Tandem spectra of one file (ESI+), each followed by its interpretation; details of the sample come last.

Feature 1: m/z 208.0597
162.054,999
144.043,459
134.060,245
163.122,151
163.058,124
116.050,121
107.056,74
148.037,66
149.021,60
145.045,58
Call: Composition C10H10NO4+; not identified further. Another ion of the same compound would help confirm this. Eluted at 108 s.

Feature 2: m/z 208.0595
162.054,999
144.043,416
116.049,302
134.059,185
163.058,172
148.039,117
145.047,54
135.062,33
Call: Assigned ions: 162.054 C9H8NO2+, 144.043 C9H6NO+, 134.059 C8H8NO+. Level 3: related to the [M+H]+ ion of 2-oxo-1,2,3,4-tetrahydroquinoline-4-carboxylic acid, O=C1CC(C(=O)O)c2ccccc2N1, with +O (+15.9949 Da). Formula C10H9NO4, [M+H]+. Suggests an extra oxygen (hydroxylated or oxidized form). The link is tentative. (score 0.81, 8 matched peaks). Eluted at 114 s.

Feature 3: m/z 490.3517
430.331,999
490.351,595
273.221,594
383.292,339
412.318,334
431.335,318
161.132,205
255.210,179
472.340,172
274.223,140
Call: Fragment formulas: 430.331 C27H44NO3+, 412.318 C27H42NO2+, 383.292 C26H39O2+, 273.221 C19H29O+, 255.210 C19H27+, 161.132 C12H17+. Ion C29H48NO5+, likely [M+H]+ of C29H47NO5; structure open. Class: Steroids and steroid derivatives. Eluted at 367 s.
Chance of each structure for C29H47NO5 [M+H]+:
  CC(=O)OC1CC(CO)CNC12OC1CC3C4CCC5CC(O)CCC5(C)C4CCC3(C)C1C2C (in silico) 0.15
  CC(=O)OC1CCC2(C)C(CCC3C2CCC2(C)C3CC3OC4(NCC(CO)CC4O)C(C)C32)C1 (in silico) 0.03
  not listed 0.82

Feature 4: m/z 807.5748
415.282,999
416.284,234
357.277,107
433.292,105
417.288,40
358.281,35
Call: Assigned ions: 415.282 C26H39O4+, 357.277 C24H37O2+. Composition C48H80NaO8+; not identified further. Class: Steroids and steroid derivatives. Eluted at 500 s.

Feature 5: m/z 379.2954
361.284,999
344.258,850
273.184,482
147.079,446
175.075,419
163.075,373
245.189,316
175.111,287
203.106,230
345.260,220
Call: Fragments: 361.284 C22H37N2O2+, 344.258 C22H34NO2+, 245.189 C17H25O+, 175.075 C11H11O2+, 163.075 C10H11O2+, 147.079 C10H11O+. Ion C22H39N2O3+, likely [M+H]+ of C22H38N2O3; structure open. Eluted at 386 s.

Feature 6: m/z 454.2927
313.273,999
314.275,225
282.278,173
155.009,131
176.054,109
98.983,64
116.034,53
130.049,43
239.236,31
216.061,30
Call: Main product ions: 313.273 C19H37O3+, 282.278 C18H36NO+, 155.009 C3H8O5P+. Lipid: LPE 16:0 (C21H44NO7P, [M+H]+). Eluted at 543 s.

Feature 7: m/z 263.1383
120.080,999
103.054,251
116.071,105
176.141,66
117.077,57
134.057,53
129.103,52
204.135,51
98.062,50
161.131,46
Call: Fragment formulas: 120.080 C8H10N+, 103.054 C8H7+. Ion C14H19N2O3+, likely [M+H]+ of C14H18N2O3; structure open. Class: Carboxylic acids and derivatives. Eluted at 177 s.

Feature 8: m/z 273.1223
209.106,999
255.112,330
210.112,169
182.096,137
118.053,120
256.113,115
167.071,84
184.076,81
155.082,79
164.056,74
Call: Peaks explained: 255.112 C15H15N2O2+, 209.106 C14H13N2+, 182.096 C13H12N+. Ion C15H17N2O3+, likely [M+H]+ of C15H16N2O3; structure open. Class: Carboxylic acids and derivatives. Eluted at 184 s.

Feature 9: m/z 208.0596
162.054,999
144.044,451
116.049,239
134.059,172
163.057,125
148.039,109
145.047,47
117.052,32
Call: Main product ions: 162.054 C9H8NO2+, 144.044 C9H6NO+. Ion C10H10NO4+, likely [M+H]+ of C10H9NO4; structure open. Class: Indoles and derivatives. Eluted at 125 s.
Chance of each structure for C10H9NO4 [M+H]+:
  2-(7-hydroxy-2-oxo-1,3-dihydroindol-3-yl)acetic acid, O=C(O)CC1C(=O)Nc2c(O)cccc21 0.14
  2-(6-hydroxy-2-oxo-1,3-dihydroindol-3-yl)acetic acid, O=C(O)CC1C(=O)Nc2cc(O)ccc21 0.05
  2-(5-hydroxy-2-oxo-1,3-dihydroindol-3-yl)acetic acid, O=C(O)CC1C(=O)Nc2ccc(O)cc21 (in silico) 0.03
  not listed 0.78

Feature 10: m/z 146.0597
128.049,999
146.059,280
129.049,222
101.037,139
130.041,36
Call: Peaks explained: 128.049 C9H6N+, 101.037 C8H5+. Composition C9H8NO+; not identified further. Class: Isoquinolines and derivatives. Eluted at 201 s.

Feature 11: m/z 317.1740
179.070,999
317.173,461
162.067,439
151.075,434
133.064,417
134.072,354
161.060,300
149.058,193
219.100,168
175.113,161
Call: Fragments: 179.070 C10H11O3+, 151.075 C9H11O2+. Composition C19H25O4+; not identified further. Eluted at 458 s.

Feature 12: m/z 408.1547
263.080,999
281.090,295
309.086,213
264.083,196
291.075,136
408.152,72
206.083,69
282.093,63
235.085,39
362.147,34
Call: Ion C22H22N3O5+, likely [M+H]+ of C22H21N3O5; structure open. Eluted at 422 s.
Chance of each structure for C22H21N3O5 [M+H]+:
  CC(C)C(NC(=O)c1cc2c([nH]c3ccccc32)c(-c2ccc(CO)o2)n1)C(=O)O (in silico) 0.23
  not listed 0.77

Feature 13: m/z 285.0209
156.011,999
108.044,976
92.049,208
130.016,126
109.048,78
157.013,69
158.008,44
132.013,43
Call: Fragment formulas: 156.011 C6H6NO2S+, 108.044 C6H6NO+. C10H9ClN4O2S, seen as [M+H]+; assigned to Sulfachloropyridazine, Nc1ccc(S(=O)(=O)Nc2ccc(Cl)nn2)cc1. Class: Benzene and substituted derivatives. Eluted at 215 s.
Chance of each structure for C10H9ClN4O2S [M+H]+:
  Sulfachloropyridazine, Nc1ccc(S(=O)(=O)Nc2ccc(Cl)nn2)cc1 0.90
  Sulfaclozine, Nc1ccc(S(=O)(=O)Nc2cncc(Cl)n2)cc1 0.04
  not listed 0.06

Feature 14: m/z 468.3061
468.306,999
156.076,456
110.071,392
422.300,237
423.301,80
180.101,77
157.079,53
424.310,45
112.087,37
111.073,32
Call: Assigned ions: 156.076 C6H10N3O2+, 110.071 C5H8N3+. Ion C24H42N3O6+, likely [M+H]+ of C24H41N3O6; structure open. Eluted at 313 s.

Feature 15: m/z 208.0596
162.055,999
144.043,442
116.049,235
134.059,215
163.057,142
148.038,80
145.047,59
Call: Peaks explained: 162.055 C9H8NO2+, 144.043 C9H6NO+. Ion C10H10NO4+, likely [M+H]+ of C10H9NO4; structure open. Class: Indoles and derivatives. Eluted at 124 s.
Chance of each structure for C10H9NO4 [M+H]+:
  2-(7-hydroxy-2-oxo-1,3-dihydroindol-3-yl)acetic acid, O=C(O)CC1C(=O)Nc2c(O)cccc21 0.14
  2-(6-hydroxy-2-oxo-1,3-dihydroindol-3-yl)acetic acid, O=C(O)CC1C(=O)Nc2cc(O)ccc21 0.05
  2-(5-hydroxy-2-oxo-1,3-dihydroindol-3-yl)acetic acid, O=C(O)CC1C(=O)Nc2ccc(O)cc21 (in silico) 0.03
  not listed 0.78

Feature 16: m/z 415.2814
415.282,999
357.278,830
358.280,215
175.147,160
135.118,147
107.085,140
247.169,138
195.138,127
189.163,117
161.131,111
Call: Assigned ions: 357.278 C24H37O2+, 247.169 C16H23O2+, 189.163 C14H21+, 175.147 C13H19+, 161.131 C12H17+, 107.085 C8H11+. [M+Na]+, C24H40O4, CC(CCC(=O)O)C1CCC2C3CCC4CC(O)CCC4(C)C3CC(O)C12C, Deoxycholic acid [level 2] Ambiguous: Hyodeoxycholic acid (CC(CCC(=O)O)C1CCC2C3CC(O)C4CC(O)CCC4(C)C3CCC12C) fits too. Compound class: Lipids and lipid-like molecules / Steroids and steroid derivatives. Eluted at 499 s.

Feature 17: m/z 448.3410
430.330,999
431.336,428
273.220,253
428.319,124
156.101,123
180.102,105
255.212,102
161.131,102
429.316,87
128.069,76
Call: Main product ions: 430.330 C27H44NO3+, 273.220 C19H29O+, 180.102 C10H14NO2+, 156.101 C8H14NO2+. Composition C27H46NO4+; not identified further. Class: Steroids and steroid derivatives. Eluted at 347 s.

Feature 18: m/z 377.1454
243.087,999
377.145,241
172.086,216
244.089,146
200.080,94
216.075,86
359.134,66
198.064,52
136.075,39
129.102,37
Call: Peaks explained: 359.134 C17H19N4O5+, 243.087 C12H11N4O2+, 172.086 C10H10N3+. C17H20N4O6, seen as [M+H]+; assigned to Riboflavin, Cc1cc2nc3c(=O)[nH]c(=O)nc-3n(CC(O)C(O)C(O)CO)c2cc1C. Class: Pteridines and derivatives. Eluted at 194 s.
Chance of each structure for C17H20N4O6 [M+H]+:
  Riboflavin, Cc1cc2nc3c(=O)[nH]c(=O)nc-3n(CC(O)C(O)C(O)CO)c2cc1C 0.92
  not listed 0.08

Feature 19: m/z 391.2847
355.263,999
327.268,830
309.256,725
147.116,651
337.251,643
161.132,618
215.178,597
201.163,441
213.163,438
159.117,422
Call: Assigned ions: 355.263 C24H35O2+, 337.251 C24H33O+, 309.256 C23H33+, 215.178 C16H23+, 161.132 C12H17+, 147.116 C11H15+. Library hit: 12-Ketolithocholic acid; C24H38O4; [M+H]+; CC(CCC(=O)O)C1CCC2C3CCC4CC(O)CCC4(C)C3CC(=O)C12C. Belongs to Lipids and lipid-like molecules > Steroids and steroid derivatives. Eluted at 449 s.

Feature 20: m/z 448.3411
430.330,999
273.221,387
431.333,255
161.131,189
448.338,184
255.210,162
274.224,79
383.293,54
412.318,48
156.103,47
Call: Fragments: 430.330 C27H44NO3+, 412.318 C27H42NO2+, 383.293 C26H39O2+, 255.210 C19H27+, 161.131 C12H17+. Composition C27H46NO4+; not identified further. Class: Steroids and steroid derivatives. Eluted at 313 s.

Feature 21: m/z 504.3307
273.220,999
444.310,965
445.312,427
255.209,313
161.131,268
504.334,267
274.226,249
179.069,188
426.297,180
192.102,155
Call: Assigned ions: 444.310 C27H42NO4+, 273.220 C19H29O+, 255.209 C19H27+. Ion C29H46NO6+, likely [M+H]+ of C29H45NO6; structure open. Class: Steroids and steroid derivatives. Eluted at 382 s.
Chance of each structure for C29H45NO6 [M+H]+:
  CC(=O)OC1CC(C(=O)O)CNC12OC1CC3C4CCC5CC(O)CCC5(C)C4CCC3(C)C1C2C (in silico) 0.11
  not listed 0.89

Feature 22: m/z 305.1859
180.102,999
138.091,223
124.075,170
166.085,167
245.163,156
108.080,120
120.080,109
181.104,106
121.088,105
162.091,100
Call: Composition C17H25N2O3+; not identified further. Eluted at 276 s.

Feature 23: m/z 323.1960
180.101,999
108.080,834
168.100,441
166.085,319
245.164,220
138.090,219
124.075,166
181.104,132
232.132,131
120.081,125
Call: Composition C17H27N2O4+; not identified further. Another ion of the same compound would help confirm this. Eluted at 277 s.

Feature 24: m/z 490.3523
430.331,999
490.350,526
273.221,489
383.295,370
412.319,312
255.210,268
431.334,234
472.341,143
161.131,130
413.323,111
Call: Peaks explained: 472.341 C29H46NO4+, 430.331 C27H44NO3+, 412.319 C27H42NO2+, 273.221 C19H29O+, 255.210 C19H27+, 161.131 C12H17+. Ion C29H48NO5+, likely [M+H]+ of C29H47NO5; structure open. Class: Steroids and steroid derivatives. Eluted at 404 s.
Chance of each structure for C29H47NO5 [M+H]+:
  CC(=O)OC1CC(CO)CNC12OC1CC3C4CCC5CC(O)CCC5(C)C4CCC3(C)C1C2C (in silico) 0.15
  CC(=O)OC1CCC2(C)C(CCC3C2CCC2(C)C3CC3OC4(NCC(CO)CC4O)C(C)C32)C1 (in silico) 0.03
  not listed 0.82

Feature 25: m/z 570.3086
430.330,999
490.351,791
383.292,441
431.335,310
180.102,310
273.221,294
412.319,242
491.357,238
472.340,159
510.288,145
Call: Fragments: 490.351 C29H48NO5+, 430.330 C27H44NO3+. Ion C29H48NO8S+, likely [M+H]+ of C29H47NO8S; structure open. Class: Steroids and steroid derivatives. Eluted at 382 s.

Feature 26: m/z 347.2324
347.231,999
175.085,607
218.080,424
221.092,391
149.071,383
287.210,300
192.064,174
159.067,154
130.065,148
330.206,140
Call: Fragment formulas: 221.092 C11H13N2O3+, 218.080 C12H12NO3+, 175.085 C10H11N2O+. Ion C20H31N2O3+, likely [M+H]+ of C20H30N2O3; structure open. Eluted at 425 s.

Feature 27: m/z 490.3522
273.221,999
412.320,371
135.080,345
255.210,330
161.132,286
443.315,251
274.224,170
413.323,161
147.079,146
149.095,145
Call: Ion C29H48NO5+, likely [M+H]+ of C29H47NO5; structure open. Class: Steroids and steroid derivatives. Eluted at 353 s.
Chance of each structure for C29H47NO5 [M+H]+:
  CC(=O)OC1CC(CO)CNC12OC1CC3C4CCC5CC(O)CCC5(C)C4CCC3(C)C1C2C (in silico) 0.10
  not listed 0.90

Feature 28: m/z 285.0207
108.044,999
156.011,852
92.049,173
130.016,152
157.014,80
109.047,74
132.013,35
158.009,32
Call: Fragment formulas: 156.011 C6H6NO2S+, 130.016 C4H5ClN3+, 108.044 C6H6NO+, 92.049 C6H6N+. [M+H]+, C10H9ClN4O2S, Nc1ccc(S(=O)(=O)Nc2ccc(Cl)nn2)cc1, Sulfachloropyridazine [level 2]. Belongs to Benzenoids / Benzene and substituted derivatives. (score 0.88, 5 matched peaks). Eluted at 212 s.

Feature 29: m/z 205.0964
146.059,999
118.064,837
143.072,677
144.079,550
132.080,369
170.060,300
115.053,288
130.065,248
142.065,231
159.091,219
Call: Assigned ions: 146.059 C9H8NO+, 144.079 C10H10N+, 118.064 C8H8N+. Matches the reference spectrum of Tryptophan. Formula C11H12N2O2, ion [M+H]+, structure NC(Cc1c[nH]c2ccccc12)C(=O)O. Stereochemistry is not determined. Belongs to Organoheterocyclic compounds > Indoles and derivatives. Eluted at 56 s.

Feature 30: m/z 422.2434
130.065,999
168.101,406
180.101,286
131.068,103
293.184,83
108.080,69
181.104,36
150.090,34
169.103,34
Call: Peaks explained: 180.101 C10H14NO2+, 168.101 C9H14NO2+, 130.065 C9H8N+. Ion C25H32N3O3+, likely [M+H]+ of C25H31N3O3; structure open. Eluted at 420 s.

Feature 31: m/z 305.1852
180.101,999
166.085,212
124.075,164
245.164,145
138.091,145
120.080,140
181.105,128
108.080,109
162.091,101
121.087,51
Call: Fragments: 180.101 C10H14NO2+, 166.085 C9H12NO2+. Composition C17H25N2O3+; not identified further. Eluted at 271 s.

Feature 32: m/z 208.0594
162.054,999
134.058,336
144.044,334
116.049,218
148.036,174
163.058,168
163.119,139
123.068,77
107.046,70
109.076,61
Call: Composition C10H10NO4+; not identified further. Another ion of the same compound would help confirm this. Eluted at 109 s.

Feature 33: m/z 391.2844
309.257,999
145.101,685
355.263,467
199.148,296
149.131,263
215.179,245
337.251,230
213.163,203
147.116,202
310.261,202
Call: Assigned ions: 309.257 C23H33+, 145.101 C11H13+. C24H38O4, seen as [M+H]+. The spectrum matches 12-Ketolithocholic acid, CC(CCC(=O)O)C1CCC2C3CCC4CC(O)CCC4(C)C3CC(=O)C12C (MSI level 2). Stereochemistry is not determined. Belongs to Lipids and lipid-like molecules > Steroids and steroid derivatives. Eluted at 468 s.

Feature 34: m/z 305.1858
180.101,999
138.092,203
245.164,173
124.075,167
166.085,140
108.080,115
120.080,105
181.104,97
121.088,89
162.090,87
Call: Fragments: 180.101 C10H14NO2+, 138.092 C8H12NO+. Composition C17H25N2O3+; not identified further. Eluted at 274 s.

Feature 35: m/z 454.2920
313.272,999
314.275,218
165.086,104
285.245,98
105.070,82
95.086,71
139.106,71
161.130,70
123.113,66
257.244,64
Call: Assigned ions: 313.272 C19H37O3+, 105.070 C8H9+, 95.086 C7H11+. Lipid: LPE 16:0 (C21H44NO7P, [M+H]+). Eluted at 533 s.

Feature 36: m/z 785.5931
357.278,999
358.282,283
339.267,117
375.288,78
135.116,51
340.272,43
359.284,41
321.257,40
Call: Main product ions: 375.288 C24H39O3+, 357.278 C24H37O2+, 339.267 C24H35O+, 135.116 C10H15+. Composition C48H81O8+; not identified further. Class: Steroids and steroid derivatives. Eluted at 463 s.
Chance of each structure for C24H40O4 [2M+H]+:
  Deoxycholic acid, CC(CCC(=O)O)C1CCC2C3CCC4CC(O)CCC4(C)C3CC(O)C12C 0.30
  ChenoDeoxyCholic acid, CC(CCC(=O)O)C1CCC2C3C(O)CC4CC(O)CCC4(C)C3CCC12C 0.13
  Hyodeoxycholic acid, CC(CCC(=O)O)C1CCC2C3CC(O)C4CC(O)CCC4(C)C3CCC12C 0.05
  CC(CCC(=O)O)C1CCC2C3CCC4CC(O)CCC4(C)C3C(O)CC12C 0.04
  1beta,3alpha-Dihydroxy-5beta-cholan-24-oic Acid, CC(CCC(=O)O)C1CCC2C3CCC4CC(O)CC(O)C4(C)C3CCC12C 0.03
  not listed 0.45

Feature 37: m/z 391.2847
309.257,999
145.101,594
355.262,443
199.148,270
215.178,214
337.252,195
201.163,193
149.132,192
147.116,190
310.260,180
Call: Fragments: 355.262 C24H35O2+, 309.257 C23H33+, 215.178 C16H23+, 201.163 C15H21+, 199.148 C15H19+, 145.101 C11H13+. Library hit: 12-Ketolithocholic acid; C24H38O4; [M+H]+; CC(CCC(=O)O)C1CCC2C3CCC4CC(O)CCC4(C)C3CC(=O)C12C. (Steroids and steroid derivatives). Eluted at 469 s.

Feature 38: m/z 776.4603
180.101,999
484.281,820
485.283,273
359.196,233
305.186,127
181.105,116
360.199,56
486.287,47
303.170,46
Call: No annotation. Eluted at 449 s.

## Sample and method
Listed for the study as a whole: Homo sapiens, Rattus norvegicus
MS platform: maXis
Preparation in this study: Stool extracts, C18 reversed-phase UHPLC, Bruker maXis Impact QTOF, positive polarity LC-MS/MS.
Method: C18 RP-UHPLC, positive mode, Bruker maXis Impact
Material: stool
Dataset: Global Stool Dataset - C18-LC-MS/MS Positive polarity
